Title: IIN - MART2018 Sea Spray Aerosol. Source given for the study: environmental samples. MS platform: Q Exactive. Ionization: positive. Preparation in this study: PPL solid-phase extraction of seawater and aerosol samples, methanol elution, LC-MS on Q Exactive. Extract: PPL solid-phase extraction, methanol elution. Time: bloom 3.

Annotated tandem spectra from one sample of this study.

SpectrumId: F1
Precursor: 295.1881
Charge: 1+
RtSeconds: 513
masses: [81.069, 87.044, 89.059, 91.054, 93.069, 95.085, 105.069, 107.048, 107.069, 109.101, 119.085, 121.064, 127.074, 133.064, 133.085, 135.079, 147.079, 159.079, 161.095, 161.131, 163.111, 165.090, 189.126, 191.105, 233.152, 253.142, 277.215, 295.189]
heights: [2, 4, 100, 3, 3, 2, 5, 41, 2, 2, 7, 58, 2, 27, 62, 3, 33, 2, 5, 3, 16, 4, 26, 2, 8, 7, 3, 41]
ion: [null, null, null, null, null, null, "C8H9+", "C7H7O+", null, null, "C9H11+", "C8H9O+", null, "C9H9O+", null, null, "C10H11O+", null, "C11H13O+", null, "C11H15O+", null, "C13H17O+", null, "C15H21O2+ (loss of C2H6O2)", "C14H21O4+ (loss of C3H6)", null, "precursor"]
Assignment: Ion formula C17H27O4+; adduct and structure open.

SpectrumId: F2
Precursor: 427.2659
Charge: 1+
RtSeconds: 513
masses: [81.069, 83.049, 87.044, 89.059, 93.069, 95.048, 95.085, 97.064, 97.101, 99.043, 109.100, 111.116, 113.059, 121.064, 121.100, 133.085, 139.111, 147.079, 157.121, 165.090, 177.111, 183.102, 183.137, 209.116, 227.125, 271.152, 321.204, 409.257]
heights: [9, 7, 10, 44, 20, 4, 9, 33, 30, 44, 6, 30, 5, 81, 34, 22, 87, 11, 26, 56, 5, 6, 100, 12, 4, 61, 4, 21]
ion: ["C6H9+", "C5H7O+", "C4H7O2+", "C4H9O2+", "C7H9+", "C6H7O+", "C7H11+", "C6H9O+", "C7H13+", "C5H7O2+", "C8H13+", "C8H15+", "C6H9O2+", "C8H9O+", "C9H13+", "C6H13O3+", "C9H15O+", "C10H11O+", "C9H17O2+", "C10H13O2+", "C8H17O4+", null, "C11H19O2+", "C12H17O3+", null, "C14H23O5+", "C19H29O4+", "C23H37O6+ (loss of H2O)"]
Assignment: Ion formula C23H39O7+; adduct and structure open.

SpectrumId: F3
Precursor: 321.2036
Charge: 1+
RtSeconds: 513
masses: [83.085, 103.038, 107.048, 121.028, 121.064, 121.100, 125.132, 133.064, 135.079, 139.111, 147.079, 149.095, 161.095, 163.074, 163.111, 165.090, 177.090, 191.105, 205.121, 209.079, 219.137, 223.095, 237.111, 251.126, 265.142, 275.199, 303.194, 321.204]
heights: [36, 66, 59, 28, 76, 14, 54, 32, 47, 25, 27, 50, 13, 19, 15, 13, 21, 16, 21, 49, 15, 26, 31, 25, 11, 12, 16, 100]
ion: ["C6H11+", "C4H7O3+", "C7H7O+", "C7H5O2+", "C8H9O+", "C9H13+", "C9H17+", "C9H9O+", "C9H11O+", "C9H15O+", "C10H11O+", "C10H13O+", "C11H13O+", "C10H11O2+", "C11H15O+", "C10H13O2+", "C11H13O2+", "C12H15O2+", "C13H17O2+", "C11H13O4+", "C14H19O2+", "C12H15O4+ (loss of C7H14)", "C13H17O4+ (loss of C6H12)", "C14H19O4+ (loss of C5H10)", "C15H21O4+ (loss of C4H8)", "C18H27O2+ (loss of CH2O2)", "C19H27O3+ (loss of H2O)", "precursor"]
Assignment: Ion formula C19H29O4+; adduct and structure open.

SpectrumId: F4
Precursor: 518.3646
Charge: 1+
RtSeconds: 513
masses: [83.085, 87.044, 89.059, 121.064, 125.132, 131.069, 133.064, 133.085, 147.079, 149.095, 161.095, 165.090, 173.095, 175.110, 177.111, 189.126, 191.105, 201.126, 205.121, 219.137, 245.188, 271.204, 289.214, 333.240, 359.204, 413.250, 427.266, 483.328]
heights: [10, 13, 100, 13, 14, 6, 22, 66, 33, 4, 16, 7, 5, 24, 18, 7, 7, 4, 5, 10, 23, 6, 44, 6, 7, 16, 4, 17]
ion: ["C6H11+", "C4H7O2+", null, "C8H9O+", "C9H17+", "C6H11O3+", "C9H9O+", null, "C10H11O+", "C10H13O+", "C11H13O+", "C10H13O2+", "C12H13O+", "C12H15O+", null, "C13H17O+", "C12H15O2+", null, "C13H17O2+", "C14H19O2+", "C17H25O+", "C19H27O+", null, null, "C18H31O7+", null, null, "C27H47O7+ (loss of H2O + NH3)"]
Assignment: Likely formula C27H48O8 ([M+NH4]+, ion C27H52NO8+).

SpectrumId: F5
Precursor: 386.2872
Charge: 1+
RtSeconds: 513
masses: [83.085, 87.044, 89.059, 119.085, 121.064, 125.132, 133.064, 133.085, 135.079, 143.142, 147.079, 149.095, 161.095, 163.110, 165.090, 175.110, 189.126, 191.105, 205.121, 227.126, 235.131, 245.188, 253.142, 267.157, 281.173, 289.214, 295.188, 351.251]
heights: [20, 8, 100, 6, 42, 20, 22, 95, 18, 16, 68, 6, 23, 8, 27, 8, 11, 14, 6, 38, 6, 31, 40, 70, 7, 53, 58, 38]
ion: ["C6H11+", "C4H7O2+", null, "C9H11+", "C8H9O+", "C9H17+", "C9H9O+", null, "C9H11O+", "C9H19O+", "C10H11O+", "C10H13O+", "C11H13O+", "C11H15O+", "C10H13O2+", "C12H15O+", "C13H17O+", "C12H15O2+", "C13H17O2+", "C12H19O4+", null, null, null, null, null, "C19H29O2+ (loss of C2H11NO3)", null, "C21H35O4+ (loss of H2O + NH3)"]
Assignment: Likely formula C21H36O5 ([M+NH4]+, ion C21H40NO5+).

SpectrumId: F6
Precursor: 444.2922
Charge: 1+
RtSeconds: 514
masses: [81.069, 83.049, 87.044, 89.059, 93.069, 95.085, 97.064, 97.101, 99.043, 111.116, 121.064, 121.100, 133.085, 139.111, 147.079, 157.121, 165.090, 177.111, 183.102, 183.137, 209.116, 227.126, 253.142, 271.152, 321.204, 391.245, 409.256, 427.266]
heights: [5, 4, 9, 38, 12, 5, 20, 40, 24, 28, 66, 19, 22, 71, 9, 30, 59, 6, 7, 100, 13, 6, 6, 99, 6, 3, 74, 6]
ion: ["C6H9+", "C5H7O+", "C4H7O2+", "C4H9O2+", "C7H9+", "C7H11+", "C6H9O+", "C7H13+", "C5H7O2+", "C8H15+", "C8H9O+", "C9H13+", "C6H13O3+", "C9H15O+", "C10H11O+", "C9H17O2+", "C10H13O2+", "C8H17O4+", null, "C11H19O2+", "C12H17O3+", "C12H19O4+", "C14H21O4+", "C14H23O5+", null, null, "C23H37O6+ (loss of H2O + NH3)", "C23H39O7+ (loss of NH3)"]
Assignment: Likely formula C23H38O7 ([M+NH4]+, ion C23H42NO7+).

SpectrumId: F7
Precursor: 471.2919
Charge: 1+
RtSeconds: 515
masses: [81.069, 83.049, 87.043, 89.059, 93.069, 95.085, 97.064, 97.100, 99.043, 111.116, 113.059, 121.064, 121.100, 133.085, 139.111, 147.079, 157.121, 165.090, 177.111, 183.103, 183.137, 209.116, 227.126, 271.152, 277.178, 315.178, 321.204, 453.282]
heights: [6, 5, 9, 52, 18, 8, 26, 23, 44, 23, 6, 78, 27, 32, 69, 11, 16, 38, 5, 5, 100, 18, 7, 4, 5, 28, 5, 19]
ion: ["C6H9+", "C5H7O+", "C4H7O2+", "C4H9O2+", "C7H9+", "C7H11+", "C6H9O+", "C7H13+", "C5H7O2+", "C8H15+", "C6H9O2+", "C8H9O+", "C9H13+", "C6H13O3+", "C9H15O+", "C10H11O+", "C9H17O2+", "C10H13O2+", "C8H17O4+", null, "C11H19O2+", "C12H17O3+", "C12H19O4+", null, "C17H25O3+", "C16H27O6+", "C19H29O4+", "C25H41O7+ (loss of H2O)"]
Assignment: Ion formula C25H43O8+; adduct and structure open.

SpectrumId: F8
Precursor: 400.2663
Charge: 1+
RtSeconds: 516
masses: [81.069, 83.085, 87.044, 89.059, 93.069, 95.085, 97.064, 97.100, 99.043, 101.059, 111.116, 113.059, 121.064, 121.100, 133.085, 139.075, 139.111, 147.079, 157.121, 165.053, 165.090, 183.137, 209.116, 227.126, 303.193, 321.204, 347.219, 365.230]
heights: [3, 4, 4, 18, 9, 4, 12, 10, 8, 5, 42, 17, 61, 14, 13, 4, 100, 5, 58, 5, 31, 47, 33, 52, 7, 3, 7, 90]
ion: [null, "C6H11+", null, null, "C7H9+", "C7H11+", "C6H9O+", "C7H13+", "C5H7O2+", "C5H9O2+", "C8H15+", "C6H9O2+", "C8H9O+", "C9H13+", null, null, "C9H15O+", "C10H11O+", "C9H17O2+", "C9H9O3+", "C10H13O2+", "C11H19O2+", "C12H17O3+", "C12H19O4+", "C19H27O3+ (loss of C2H11NO3)", null, "C21H31O4+ (loss of 2 H2O + NH3)", "C21H33O5+ (loss of H2O + NH3)"]
Assignment: Likely formula C21H34O6 ([M+NH4]+, ion C21H38NO6+).

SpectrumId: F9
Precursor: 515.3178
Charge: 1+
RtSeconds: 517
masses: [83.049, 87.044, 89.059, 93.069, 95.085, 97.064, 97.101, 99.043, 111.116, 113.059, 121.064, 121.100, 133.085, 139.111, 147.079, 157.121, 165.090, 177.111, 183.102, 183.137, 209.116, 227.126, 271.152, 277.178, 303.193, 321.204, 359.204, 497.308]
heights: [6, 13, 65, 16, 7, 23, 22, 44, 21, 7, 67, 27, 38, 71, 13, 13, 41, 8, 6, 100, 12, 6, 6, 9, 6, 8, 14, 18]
ion: ["C5H7O+", "C4H7O2+", "C4H9O2+", "C7H9+", "C7H11+", "C6H9O+", "C7H13+", "C5H7O2+", "C8H15+", "C6H9O2+", "C8H9O+", "C9H13+", "C6H13O3+", "C9H15O+", "C10H11O+", "C9H17O2+", "C10H13O2+", "C8H17O4+", null, "C11H19O2+", "C12H17O3+", "C12H19O4+", "C14H23O5+", "C17H25O3+", null, "C19H29O4+", "C18H31O7+", "C27H45O8+ (loss of H2O)"]
Assignment: Ion formula C27H47O9+; adduct and structure open.

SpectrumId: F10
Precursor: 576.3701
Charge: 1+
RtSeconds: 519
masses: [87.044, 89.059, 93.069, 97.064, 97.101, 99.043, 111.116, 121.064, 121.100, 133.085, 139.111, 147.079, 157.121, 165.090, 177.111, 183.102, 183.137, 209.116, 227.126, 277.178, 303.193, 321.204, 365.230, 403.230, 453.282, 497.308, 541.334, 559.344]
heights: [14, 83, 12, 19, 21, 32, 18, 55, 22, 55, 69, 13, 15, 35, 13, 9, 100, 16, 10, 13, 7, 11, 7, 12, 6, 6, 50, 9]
ion: ["C4H7O2+", "C4H9O2+", "C7H9+", "C6H9O+", "C7H13+", "C5H7O2+", "C8H15+", "C8H9O+", "C9H13+", "C6H13O3+", "C9H15O+", "C10H11O+", "C9H17O2+", "C10H13O2+", "C8H17O4+", null, "C11H19O2+", "C12H17O3+", "C12H19O4+", "C17H25O3+", "C19H27O3+", null, null, "C20H35O8+", null, "C27H45O8+ (loss of C2H9NO2)", "C29H49O9+ (loss of H2O + NH3)", "C29H51O10+ (loss of NH3)"]
Assignment: Likely formula C29H50O10 ([M+NH4]+, ion C29H54NO10+).

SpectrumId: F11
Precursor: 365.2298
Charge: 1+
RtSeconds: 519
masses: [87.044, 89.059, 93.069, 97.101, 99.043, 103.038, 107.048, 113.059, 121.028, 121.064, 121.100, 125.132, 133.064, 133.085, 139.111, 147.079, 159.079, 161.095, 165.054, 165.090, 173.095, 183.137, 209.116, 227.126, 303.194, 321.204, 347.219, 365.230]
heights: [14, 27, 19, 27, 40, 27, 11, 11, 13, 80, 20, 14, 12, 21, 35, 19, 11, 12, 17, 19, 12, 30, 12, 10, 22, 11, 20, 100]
ion: ["C4H7O2+", null, "C7H9+", "C7H13+", "C5H7O2+", "C4H7O3+", "C7H7O+", "C6H9O2+", "C7H5O2+", "C8H9O+", "C9H13+", "C9H17+", "C9H9O+", null, "C9H15O+", "C10H11O+", "C11H11O+", "C11H13O+", "C9H9O3+", "C10H13O2+", "C12H13O+", "C11H19O2+", "C12H17O3+", "C12H19O4+", "C19H27O3+ (loss of C2H6O2)", "C19H29O4+ (loss of C2H4O)", "C21H31O4+ (loss of H2O)", "precursor"]
Assignment: Ion formula C21H33O5+; adduct and structure open. Co-elutes with F8, which gives this ion as a fragment: possibly formed in the source.

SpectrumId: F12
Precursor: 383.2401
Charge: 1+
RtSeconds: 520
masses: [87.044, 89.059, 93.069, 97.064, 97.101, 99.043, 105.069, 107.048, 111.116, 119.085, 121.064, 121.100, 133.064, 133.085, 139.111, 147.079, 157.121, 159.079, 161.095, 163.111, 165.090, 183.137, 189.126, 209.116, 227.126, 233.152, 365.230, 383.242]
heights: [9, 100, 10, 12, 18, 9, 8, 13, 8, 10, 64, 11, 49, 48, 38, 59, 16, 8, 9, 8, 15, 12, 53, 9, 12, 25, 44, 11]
ion: ["C4H7O2+", null, "C7H9+", "C6H9O+", "C7H13+", "C5H7O2+", "C8H9+", "C7H7O+", "C8H15+", "C9H11+", "C8H9O+", "C9H13+", "C9H9O+", null, "C9H15O+", "C10H11O+", "C9H17O2+", "C11H11O+", "C11H13O+", "C11H15O+", "C10H13O2+", "C11H19O2+", "C13H17O+", "C12H17O3+", "C12H19O4+", "C15H21O2+", "C21H33O5+ (loss of H2O)", "precursor"]
Assignment: Ion formula C21H35O6+; adduct and structure open.

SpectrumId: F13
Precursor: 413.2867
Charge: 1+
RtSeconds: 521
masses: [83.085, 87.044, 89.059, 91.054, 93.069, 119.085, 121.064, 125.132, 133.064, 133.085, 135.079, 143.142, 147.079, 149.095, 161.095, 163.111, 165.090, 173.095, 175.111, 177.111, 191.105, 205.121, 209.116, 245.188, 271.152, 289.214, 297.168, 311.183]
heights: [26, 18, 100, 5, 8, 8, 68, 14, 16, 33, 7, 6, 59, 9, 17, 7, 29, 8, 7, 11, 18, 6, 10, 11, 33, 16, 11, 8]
ion: ["C6H11+", "C4H7O2+", null, "C7H7+", "C7H9+", "C9H11+", "C8H9O+", "C9H17+", "C9H9O+", null, "C9H11O+", "C9H19O+", "C10H11O+", "C10H13O+", "C11H13O+", "C11H15O+", "C10H13O2+", "C12H13O+", "C12H15O+", null, "C12H15O2+", "C13H17O2+", "C12H17O3+", null, "C14H23O5+", null, "C16H25O5+", "C17H27O5+"]
Assignment: Likely formula C23H40O6 ([M+H]+, ion C23H41O6+).

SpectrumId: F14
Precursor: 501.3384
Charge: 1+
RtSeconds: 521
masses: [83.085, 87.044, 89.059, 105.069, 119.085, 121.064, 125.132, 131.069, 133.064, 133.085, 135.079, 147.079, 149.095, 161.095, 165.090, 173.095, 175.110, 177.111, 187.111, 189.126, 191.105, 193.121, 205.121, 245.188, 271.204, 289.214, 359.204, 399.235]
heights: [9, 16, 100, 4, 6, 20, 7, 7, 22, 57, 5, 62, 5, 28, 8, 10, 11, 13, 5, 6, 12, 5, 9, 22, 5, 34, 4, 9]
ion: ["C6H11+", "C4H7O2+", null, null, "C9H11+", "C8H9O+", "C9H17+", "C6H11O3+", "C9H9O+", null, "C9H11O+", "C10H11O+", "C10H13O+", "C11H13O+", "C10H13O2+", "C12H13O+", "C12H15O+", null, "C13H15O+", "C13H17O+", "C12H15O2+", "C12H17O2+", "C13H17O2+", "C17H25O+", "C19H27O+", null, null, "C21H35O7+"]
Assignment: Likely formula C27H48O8 ([M+H]+, ion C27H49O8+).

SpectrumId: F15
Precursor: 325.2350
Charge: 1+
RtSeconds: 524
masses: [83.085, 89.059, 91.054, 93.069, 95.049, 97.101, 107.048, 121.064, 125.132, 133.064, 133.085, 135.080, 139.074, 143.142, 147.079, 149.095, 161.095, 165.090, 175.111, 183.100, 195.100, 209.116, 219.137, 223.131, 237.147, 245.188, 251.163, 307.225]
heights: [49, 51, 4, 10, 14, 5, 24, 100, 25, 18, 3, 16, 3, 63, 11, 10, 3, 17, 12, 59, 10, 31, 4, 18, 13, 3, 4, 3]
ion: ["C6H11+", null, null, "C7H9+", "C6H7O+", "C7H13+", "C7H7O+", "C8H9O+", "C9H17+", "C9H9O+", null, "C9H11O+", null, "C9H19O+", "C10H11O+", "C10H13O+", null, "C10H13O2+", "C12H15O+", "C10H15O3+", "C11H15O3+", "C12H17O3+", null, "C13H19O3+", "C14H21O3+ (loss of C5H12O)", null, null, null]
Assignment: Likely formula C19H32O4 ([M+H]+, ion C19H33O4+).

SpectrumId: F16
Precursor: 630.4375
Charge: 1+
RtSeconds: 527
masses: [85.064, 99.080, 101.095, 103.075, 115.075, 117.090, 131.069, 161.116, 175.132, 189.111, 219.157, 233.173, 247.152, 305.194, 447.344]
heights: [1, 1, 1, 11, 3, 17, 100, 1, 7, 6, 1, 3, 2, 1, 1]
ion: [null, null, null, "C5H11O2+", null, "C6H13O2+", "C6H11O3+", null, "C9H19O3+", "C9H17O4+", null, null, null, null, null]
Assignment: Likely formula C30H60O12 ([M+NH4]+, ion C30H64NO12+).
Chance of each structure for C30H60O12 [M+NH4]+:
0.09 CC(O)COC(C)COC(C)COC(C)COC(C)COC(C)COC(C)COC(C)COC(C)COC(C)C(=O)O (in silico)
0.06 CC(O)COC(C)COC(C)COC(C)COC(C)COC(C)COC(C)COC(C)COC(C)COCCC(=O)O
0.85 other

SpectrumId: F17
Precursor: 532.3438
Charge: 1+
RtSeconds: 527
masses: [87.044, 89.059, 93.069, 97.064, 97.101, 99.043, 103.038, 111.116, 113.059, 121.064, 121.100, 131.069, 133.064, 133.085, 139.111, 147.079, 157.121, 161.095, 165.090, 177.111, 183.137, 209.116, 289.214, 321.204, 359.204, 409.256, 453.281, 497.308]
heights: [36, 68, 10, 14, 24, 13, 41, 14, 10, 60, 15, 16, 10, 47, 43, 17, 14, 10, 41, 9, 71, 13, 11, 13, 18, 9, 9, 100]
ion: ["C4H7O2+", "C4H9O2+", "C7H9+", "C6H9O+", "C7H13+", "C5H7O2+", "C4H7O3+", "C8H15+", "C6H9O2+", "C8H9O+", "C9H13+", "C6H11O3+", "C9H9O+", "C6H13O3+", "C9H15O+", "C10H11O+", "C9H17O2+", "C11H13O+", "C10H13O2+", "C8H17O4+", "C11H19O2+", "C12H17O3+", "C19H29O2+", null, "C18H31O7+", null, "C25H41O7+ (loss of C2H9NO2)", "C27H45O8+ (loss of H2O + NH3)"]
Assignment: Likely formula C27H46O9 ([M+NH4]+, ion C27H50NO9+).

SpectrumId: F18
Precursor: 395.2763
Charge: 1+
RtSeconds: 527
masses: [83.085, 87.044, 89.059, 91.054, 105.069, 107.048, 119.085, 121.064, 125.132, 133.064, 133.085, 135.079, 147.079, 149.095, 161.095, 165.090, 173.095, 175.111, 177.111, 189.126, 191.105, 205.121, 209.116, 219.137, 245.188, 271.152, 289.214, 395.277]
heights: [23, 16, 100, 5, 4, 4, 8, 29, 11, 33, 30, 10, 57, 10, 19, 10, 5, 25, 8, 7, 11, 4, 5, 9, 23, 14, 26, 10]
ion: ["C6H11+", "C4H7O2+", null, "C7H7+", "C8H9+", "C7H7O+", "C9H11+", "C8H9O+", "C9H17+", "C9H9O+", null, "C9H11O+", "C10H11O+", "C10H13O+", "C11H13O+", "C10H13O2+", "C12H13O+", "C12H15O+", null, "C13H17O+", "C12H15O2+", "C13H17O2+", "C12H17O3+", "C14H19O2+", "C17H25O+", "C14H23O5+", "C19H29O2+", "precursor"]
Assignment: Ion formula C23H39O5+; adduct and structure open.

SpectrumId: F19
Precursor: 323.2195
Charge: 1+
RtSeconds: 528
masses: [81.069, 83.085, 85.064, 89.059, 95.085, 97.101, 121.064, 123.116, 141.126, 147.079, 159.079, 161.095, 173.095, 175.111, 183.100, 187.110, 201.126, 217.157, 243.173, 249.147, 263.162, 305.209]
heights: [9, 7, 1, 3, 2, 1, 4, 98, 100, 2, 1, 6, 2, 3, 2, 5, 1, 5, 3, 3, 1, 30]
ion: ["C6H9+", "C6H11+", null, null, null, null, null, "C9H15+", "C9H17O+", null, null, "C11H13O+", null, null, null, null, null, "C15H21O+", null, null, null, "C19H29O3+ (loss of H2O)"]
Assignment: Ion formula C19H31O4+; adduct and structure open.

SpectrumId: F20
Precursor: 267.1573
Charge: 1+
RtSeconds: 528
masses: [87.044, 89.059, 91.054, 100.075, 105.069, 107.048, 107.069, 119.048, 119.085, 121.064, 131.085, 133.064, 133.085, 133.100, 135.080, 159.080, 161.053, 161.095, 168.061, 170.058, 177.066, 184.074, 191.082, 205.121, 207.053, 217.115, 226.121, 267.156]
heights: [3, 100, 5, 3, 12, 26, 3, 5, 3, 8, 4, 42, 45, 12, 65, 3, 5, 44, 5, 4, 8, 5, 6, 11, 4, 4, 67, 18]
ion: [null, null, "C7H7+", null, "C8H9+", "C7H7O+", null, "C8H7O+", null, "C8H9O+", null, "C9H9O+", null, "C10H13+", "C9H11O+", null, null, "C11H13O+", null, null, null, null, null, "C13H17O2+ (loss of C2H6O2)", null, null, null, "precursor"]
Assignment: Ion formula C15H23O4+; adduct and structure open.
